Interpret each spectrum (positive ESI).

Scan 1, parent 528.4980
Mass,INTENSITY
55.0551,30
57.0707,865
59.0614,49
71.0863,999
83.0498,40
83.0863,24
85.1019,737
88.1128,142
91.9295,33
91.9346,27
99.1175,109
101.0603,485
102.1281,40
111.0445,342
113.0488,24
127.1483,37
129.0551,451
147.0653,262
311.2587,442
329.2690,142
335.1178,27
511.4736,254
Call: Ion formula C32H66NO4+; adduct and structure open. Likely class: Fatty Acyls. It comes off at 981 s.
Peaks:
  57.0707 C4H9+
  71.0863 C5H11+
  83.0498 C5H7O+
  85.1019 C6H13+
  99.1175 C7H15+
  101.0603 C5H9O2+
  111.0445 C6H7O2+
  129.0551 C6H9O3+
  147.0653 C6H11O4+
  329.2690 C19H37O4+ loss of C13H29N
  511.4736 C32H63O4+ loss of NH3

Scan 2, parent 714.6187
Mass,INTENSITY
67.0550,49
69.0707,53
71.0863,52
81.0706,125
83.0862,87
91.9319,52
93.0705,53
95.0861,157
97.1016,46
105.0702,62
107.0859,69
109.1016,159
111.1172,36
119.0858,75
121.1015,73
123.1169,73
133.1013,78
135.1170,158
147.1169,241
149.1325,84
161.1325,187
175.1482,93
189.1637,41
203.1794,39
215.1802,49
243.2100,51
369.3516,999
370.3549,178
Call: cholesteryl ester; CE 22:6; C49H76O2; [M+NH4]+. It comes off at 988 s.
Peaks:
  67.0550 C5H7+
  69.0707 C5H9+
  71.0863 C5H11+
  81.0706 C6H9+
  83.0862 C6H11+
  93.0705 C7H9+
  95.0861 C7H11+
  97.1016 C7H13+
  105.0702 C8H9+
  107.0859 C8H11+
  109.1016 C8H13+
  119.0858 C9H11+
  121.1015 C9H13+
  123.1169 C9H15+
  133.1013 C10H13+
  135.1170 C10H15+
  147.1169 C11H15+
  149.1325 C11H17+
  161.1325 C12H17+
  175.1482 C13H19+
  189.1637 C14H21+
  215.1802 C16H23+
  243.2100 C18H27+
  369.3516 C27H45+

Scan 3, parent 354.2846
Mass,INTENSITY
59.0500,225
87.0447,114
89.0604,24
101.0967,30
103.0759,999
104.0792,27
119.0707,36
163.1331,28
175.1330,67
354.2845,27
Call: Likely formula C17H36O6 ([M+NH4]+, ion C17H40NO6+). It comes off at 970 s.
Ranked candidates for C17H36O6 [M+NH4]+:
  CCCCOCCOCCOCOCCOCCOCCCC, p=0.42
  other, p=0.58
Peaks:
  59.0500 C3H7O+
  87.0447 C4H7O2+
  103.0759 C5H11O2+
  175.1330 C9H19O3+ loss of C8H21NO3
  354.2845 C17H40NO6+ (precursor)

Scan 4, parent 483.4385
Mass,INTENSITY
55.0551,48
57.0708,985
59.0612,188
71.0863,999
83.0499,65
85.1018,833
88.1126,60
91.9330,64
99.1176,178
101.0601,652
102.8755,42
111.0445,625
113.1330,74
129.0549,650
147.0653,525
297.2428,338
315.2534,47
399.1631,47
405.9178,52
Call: Likely formula C30H58O4 ([M+H]+, ion C30H59O4+). Likely class: Fatty Acyls. It comes off at 980 s.
Ranked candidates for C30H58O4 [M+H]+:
  bis(10-methylundecyl) hexanedioate, CC(C)CCCCCCCCCOC(=O)CCCCC(=O)OCCCCCCCCCC(C)C, p=0.24
  didodecyl hexanedioate, CCCCCCCCCCCCOC(=O)CCCCC(=O)OCCCCCCCCCCCC, p=0.09
  bis(2-ethyldecyl) hexanedioate, CCCCCCCCC(CC)COC(=O)CCCCC(=O)OCC(CC)CCCCCCCC, p=0.05
  bis(2-butyloctyl) hexanedioate, CCCCCCC(CCCC)COC(=O)CCCCC(=O)OCC(CCCC)CCCCCC, p=0.04
  other, p=0.58
Peaks:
  55.0551 C4H7+
  57.0708 C4H9+
  71.0863 C5H11+
  83.0499 C5H7O+
  85.1018 C6H13+
  99.1176 C7H15+
  101.0601 C5H9O2+
  111.0445 C6H7O2+
  113.1330 C8H17+
  129.0549 C6H9O3+
  147.0653 C6H11O4+
  297.2428 C18H33O3+ loss of C12H26O
  315.2534 C18H35O4+ loss of C12H24

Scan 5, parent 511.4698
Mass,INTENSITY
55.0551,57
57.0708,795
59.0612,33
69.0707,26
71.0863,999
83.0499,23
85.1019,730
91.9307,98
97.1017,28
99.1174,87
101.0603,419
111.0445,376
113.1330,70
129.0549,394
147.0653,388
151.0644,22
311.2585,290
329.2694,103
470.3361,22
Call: Ion formula C32H63O4+; adduct and structure open. It comes off at 980 s.
Peaks:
  55.0551 C4H7+
  57.0708 C4H9+
  71.0863 C5H11+
  85.1019 C6H13+
  99.1174 C7H15+
  101.0603 C5H9O2+
  111.0445 C6H7O2+
  113.1330 C8H17+
  129.0549 C6H9O3+
  147.0653 C6H11O4+
  311.2585 C19H35O3+
  329.2694 C19H37O4+ loss of C13H26

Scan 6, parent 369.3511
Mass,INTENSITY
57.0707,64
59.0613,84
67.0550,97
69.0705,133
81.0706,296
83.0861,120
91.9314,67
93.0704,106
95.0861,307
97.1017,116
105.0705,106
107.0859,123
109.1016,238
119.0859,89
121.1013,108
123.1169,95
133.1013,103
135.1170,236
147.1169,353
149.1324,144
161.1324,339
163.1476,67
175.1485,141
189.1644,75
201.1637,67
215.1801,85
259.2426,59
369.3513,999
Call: Ion formula C27H45+; adduct and structure open. It comes off at 981 s.
Peaks:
  57.0707 C4H9+
  67.0550 C5H7+
  69.0705 C5H9+
  81.0706 C6H9+
  83.0861 C6H11+
  93.0704 C7H9+
  95.0861 C7H11+
  97.1017 C7H13+
  105.0705 C8H9+
  107.0859 C8H11+
  109.1016 C8H13+
  119.0859 C9H11+
  121.1013 C9H13+
  123.1169 C9H15+
  133.1013 C10H13+
  135.1170 C10H15+
  147.1169 C11H15+
  149.1324 C11H17+
  161.1324 C12H17+
  163.1476 C12H19+
  175.1485 C13H19+ loss of C14H26
  189.1644 C14H21+ loss of C13H24
  201.1637 C15H21+ loss of C12H24
  215.1801 C16H23+ loss of C11H22
  259.2426 C19H31+ loss of C8H14
  369.3513 C27H45+ (precursor)

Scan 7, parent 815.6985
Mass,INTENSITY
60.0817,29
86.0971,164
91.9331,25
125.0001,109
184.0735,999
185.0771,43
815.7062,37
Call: sphingomyelin; SM 42:1;O2; C47H95N2O6P; [M+H]+. It comes off at 977 s.
Peaks:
  86.0971 C5H12N+
  125.0001 C2H6O4P+
  184.0735 C5H15NO4P+
  815.7062 C47H96N2O6P+ (precursor)

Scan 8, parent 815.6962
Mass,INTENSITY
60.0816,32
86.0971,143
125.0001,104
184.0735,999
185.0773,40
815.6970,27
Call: SM 42:1;O2, C47H95N2O6P, [M+H]+; sphingomyelin by its class-specific fragments. Sum composition; the individual chains are not resolved. It comes off at 986 s.
Peaks:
  86.0971 C5H12N+
  125.0001 C2H6O4P+
  184.0735 C5H15NO4P+
  815.6970 C47H96N2O6P+ (precursor)

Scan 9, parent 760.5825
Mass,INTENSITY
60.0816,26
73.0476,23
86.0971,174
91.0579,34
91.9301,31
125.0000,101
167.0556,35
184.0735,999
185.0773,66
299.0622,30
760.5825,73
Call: PC 34:1, C42H82NO8P, [M+H]+; phosphatidylcholine by its class-specific fragments. Only the total of carbons and double bonds is known. It comes off at 986 s.
Peaks:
  86.0971 C5H12N+
  125.0000 C2H6O4P+
  184.0735 C5H15NO4P+
  760.5825 C42H83NO8P+ (precursor)

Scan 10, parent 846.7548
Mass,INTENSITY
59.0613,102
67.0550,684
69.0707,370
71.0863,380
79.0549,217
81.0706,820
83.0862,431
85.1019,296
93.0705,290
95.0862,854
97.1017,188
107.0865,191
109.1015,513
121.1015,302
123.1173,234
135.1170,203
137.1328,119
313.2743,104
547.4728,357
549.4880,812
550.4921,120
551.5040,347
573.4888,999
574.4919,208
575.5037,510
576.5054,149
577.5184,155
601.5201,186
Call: Level 3: TG 50:3 | C53H96O6 | [M+NH4]+. Sum composition; the individual chains are not resolved. It comes off at 972 s.
Peaks:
  67.0550 C5H7+
  69.0707 C5H9+
  71.0863 C5H11+
  79.0549 C6H7+
  81.0706 C6H9+
  83.0862 C6H11+
  85.1019 C6H13+
  93.0705 C7H9+
  95.0862 C7H11+
  97.1017 C7H13+
  107.0865 C8H11+
  109.1015 C8H13+
  121.1015 C9H13+
  123.1173 C9H15+
  135.1170 C10H15+
  137.1328 C10H17+
  313.2743 C19H37O3+
  547.4728 C35H63O4+
  549.4880 C35H65O4+
  551.5040 C35H67O4+
  573.4888 C37H65O4+
  575.5037 C37H67O4+
  577.5184 C37H69O4+
  601.5201 C39H69O4+

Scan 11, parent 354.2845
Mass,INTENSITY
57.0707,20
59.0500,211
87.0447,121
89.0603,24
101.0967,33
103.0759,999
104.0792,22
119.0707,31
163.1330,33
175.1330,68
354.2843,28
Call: Likely formula C17H36O6 ([M+NH4]+, ion C17H40NO6+). Likely class: Organooxygen compounds. It comes off at 988 s.
Ranked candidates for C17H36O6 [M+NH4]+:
  CCCCOCCOCCOCOCCOCCOCCCC, p=0.42
  other, p=0.58
Peaks:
  59.0500 C3H7O+
  87.0447 C4H7O2+
  103.0759 C5H11O2+
  175.1330 C9H19O3+ loss of C8H21NO3
  354.2843 C17H40NO6+ (precursor)

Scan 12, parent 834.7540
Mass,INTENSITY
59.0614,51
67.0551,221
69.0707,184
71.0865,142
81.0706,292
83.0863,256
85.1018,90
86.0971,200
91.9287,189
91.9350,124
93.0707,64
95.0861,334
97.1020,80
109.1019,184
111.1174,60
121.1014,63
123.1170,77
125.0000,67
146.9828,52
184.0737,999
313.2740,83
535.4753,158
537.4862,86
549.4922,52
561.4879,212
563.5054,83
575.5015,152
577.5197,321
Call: Formula only (level 4): ion C52H100NO6+; adduct uncertain. It comes off at 984 s.
Peaks:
  67.0551 C5H7+
  69.0707 C5H9+
  71.0865 C5H11+
  81.0706 C6H9+
  83.0863 C6H11+
  85.1018 C6H13+
  86.0971 C5H12N+
  93.0707 C7H9+
  95.0861 C7H11+
  97.1020 C7H13+
  109.1019 C8H13+
  111.1174 C8H15+
  121.1014 C9H13+
  123.1170 C9H15+
  184.0737 C9H12O4+•
  313.2740 C19H37O3+
  535.4753 C34H63O4+
  537.4862 C34H65O4+
  549.4922 C35H65O4+
  561.4879 C36H65O4+
  563.5054 C36H67O4+
  575.5015 C37H67O4+
  577.5197 C37H69O4+

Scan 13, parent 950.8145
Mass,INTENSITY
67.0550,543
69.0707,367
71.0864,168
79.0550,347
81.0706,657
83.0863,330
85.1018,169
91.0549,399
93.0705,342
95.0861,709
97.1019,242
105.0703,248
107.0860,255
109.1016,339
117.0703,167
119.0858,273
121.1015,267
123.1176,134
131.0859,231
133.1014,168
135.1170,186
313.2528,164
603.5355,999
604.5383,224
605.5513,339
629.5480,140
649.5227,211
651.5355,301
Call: Lipid: TG 58:7 (C61H104O6, [M+NH4]+). It comes off at 988 s.
Peaks:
  67.0550 C5H7+
  69.0707 C5H9+
  71.0864 C5H11+
  79.0550 C6H7+
  81.0706 C6H9+
  83.0863 C6H11+
  85.1018 C6H13+
  91.0549 C7H7+
  93.0705 C7H9+
  95.0861 C7H11+
  97.1019 C7H13+
  105.0703 C8H9+
  107.0860 C8H11+
  109.1016 C8H13+
  117.0703 C9H9+
  119.0858 C9H11+
  121.1015 C9H13+
  123.1176 C9H15+
  131.0859 C10H11+
  133.1014 C10H13+
  135.1170 C10H15+
  313.2528 C22H33O+
  603.5355 C39H71O4+
  605.5513 C39H73O4+
  629.5480 C41H73O4+
  649.5227 C43H69O4+
  651.5355 C43H71O4+

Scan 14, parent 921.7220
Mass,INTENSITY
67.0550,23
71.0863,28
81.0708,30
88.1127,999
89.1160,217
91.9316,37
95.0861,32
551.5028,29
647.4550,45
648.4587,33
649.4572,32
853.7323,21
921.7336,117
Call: No confident match or formula. It comes off at 987 s.

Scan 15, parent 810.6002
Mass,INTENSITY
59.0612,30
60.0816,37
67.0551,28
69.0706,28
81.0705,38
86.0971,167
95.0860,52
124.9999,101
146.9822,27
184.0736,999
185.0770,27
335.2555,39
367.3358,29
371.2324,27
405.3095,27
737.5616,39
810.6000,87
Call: Likely formula C46H84NO8P ([M+H]+, ion C46H85NO8P+). Likely class: Glycerophospholipids. It comes off at 981 s.
Peaks:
  86.0971 C5H12N+
  95.0860 C7H11+
  124.9999 C2H6O4P+
  184.0736 C5H15NO4P+
  810.6000 C46H85NO8P+ (precursor)

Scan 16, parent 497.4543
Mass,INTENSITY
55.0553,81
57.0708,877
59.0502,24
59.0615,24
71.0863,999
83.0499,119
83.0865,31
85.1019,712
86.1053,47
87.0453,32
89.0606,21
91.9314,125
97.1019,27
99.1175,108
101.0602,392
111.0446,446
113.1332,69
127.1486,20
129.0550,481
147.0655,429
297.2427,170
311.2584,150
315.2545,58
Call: Ion formula C31H61O4+; adduct and structure open. Likely class: Fatty Acyls. It comes off at 974 s.
Peaks:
  55.0553 C4H7+
  57.0708 C4H9+
  71.0863 C5H11+
  83.0499 C5H7O+
  85.1019 C6H13+
  99.1175 C7H15+
  101.0602 C5H9O2+
  111.0446 C6H7O2+
  113.1332 C8H17+
  129.0550 C6H9O3+
  147.0655 C6H11O4+
  297.2427 C18H33O3+
  311.2584 C19H35O3+ loss of C12H26O
  315.2545 C18H35O4+ loss of C13H26

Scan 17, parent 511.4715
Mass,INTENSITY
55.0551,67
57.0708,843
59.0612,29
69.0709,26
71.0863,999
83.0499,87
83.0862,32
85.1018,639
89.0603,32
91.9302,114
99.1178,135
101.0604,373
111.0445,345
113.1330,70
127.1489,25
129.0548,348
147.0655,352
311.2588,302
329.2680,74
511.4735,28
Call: Ion formula C32H63O4+; adduct and structure open. Likely class: Fatty Acyls. It comes off at 970 s.
Peaks:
  55.0551 C4H7+
  57.0708 C4H9+
  71.0863 C5H11+
  83.0499 C5H7O+
  85.1018 C6H13+
  99.1178 C7H15+
  101.0604 C5H9O2+
  111.0445 C6H7O2+
  113.1330 C8H17+
  129.0548 C6H9O3+
  147.0655 C6H11O4+
  311.2588 C19H35O3+
  329.2680 C19H37O4+ loss of C13H26
  511.4735 C32H63O4+ (precursor)

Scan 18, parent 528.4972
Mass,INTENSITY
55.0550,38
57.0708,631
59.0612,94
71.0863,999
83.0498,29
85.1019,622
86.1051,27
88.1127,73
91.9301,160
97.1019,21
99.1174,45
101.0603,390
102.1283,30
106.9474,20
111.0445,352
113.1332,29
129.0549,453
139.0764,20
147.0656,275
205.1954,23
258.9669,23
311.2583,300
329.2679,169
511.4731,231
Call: Ion formula C32H66NO4+; adduct and structure open. Likely class: Fatty Acyls. It comes off at 972 s.
Peaks:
  57.0708 C4H9+
  71.0863 C5H11+
  85.1019 C6H13+
  99.1174 C7H15+
  101.0603 C5H9O2+
  111.0445 C6H7O2+
  129.0549 C6H9O3+
  147.0656 C6H11O4+
  329.2679 C19H37O4+ loss of C13H29N
  511.4731 C32H63O4+ loss of NH3

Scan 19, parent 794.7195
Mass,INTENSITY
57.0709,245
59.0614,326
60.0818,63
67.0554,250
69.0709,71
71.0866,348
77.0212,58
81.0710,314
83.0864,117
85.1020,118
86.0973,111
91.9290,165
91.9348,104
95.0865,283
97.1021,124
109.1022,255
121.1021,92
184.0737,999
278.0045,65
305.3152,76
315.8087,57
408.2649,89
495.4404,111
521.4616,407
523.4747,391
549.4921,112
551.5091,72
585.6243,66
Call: Precursor ion composition C49H96NO6+; no structure assigned. It comes off at 972 s.
Peaks:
  57.0709 C4H9+
  60.0818 C3H10N+
  67.0554 C5H7+
  69.0709 C5H9+
  71.0866 C5H11+
  81.0710 C6H9+
  83.0864 C6H11+
  85.1020 C6H13+
  86.0973 C5H12N+
  95.0865 C7H11+
  97.1021 C7H13+
  109.1022 C8H13+
  121.1021 C9H13+
  184.0737 C9H12O4+•
  495.4404 C31H59O4+
  521.4616 C33H61O4+
  523.4747 C33H63O4+
  549.4921 C35H65O4+
  551.5091 C35H67O4+

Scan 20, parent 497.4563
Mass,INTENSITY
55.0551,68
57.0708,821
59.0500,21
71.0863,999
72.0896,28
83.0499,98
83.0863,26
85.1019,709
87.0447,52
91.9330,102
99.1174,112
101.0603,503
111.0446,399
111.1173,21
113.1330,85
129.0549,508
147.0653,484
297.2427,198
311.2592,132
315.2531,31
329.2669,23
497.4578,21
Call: Ion formula C31H61O4+; adduct and structure open. It comes off at 984 s.
Peaks:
  55.0551 C4H7+
  57.0708 C4H9+
  71.0863 C5H11+
  83.0499 C5H7O+
  85.1019 C6H13+
  87.0447 C4H7O2+
  99.1174 C7H15+
  101.0603 C5H9O2+
  111.0446 C6H7O2+
  113.1330 C8H17+
  129.0549 C6H9O3+
  147.0653 C6H11O4+
  297.2427 C18H33O3+
  311.2592 C19H35O3+ loss of C12H26O
  497.4578 C31H61O4+ (precursor)

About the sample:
Organism: Homo sapiens
Instrument: Q-Exactive
Preparation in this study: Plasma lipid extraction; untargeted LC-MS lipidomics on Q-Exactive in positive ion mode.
Material: plasma
Clinical group: early-stage lung cancer
Method: positive mode LC-MS, Q-Exactive
Data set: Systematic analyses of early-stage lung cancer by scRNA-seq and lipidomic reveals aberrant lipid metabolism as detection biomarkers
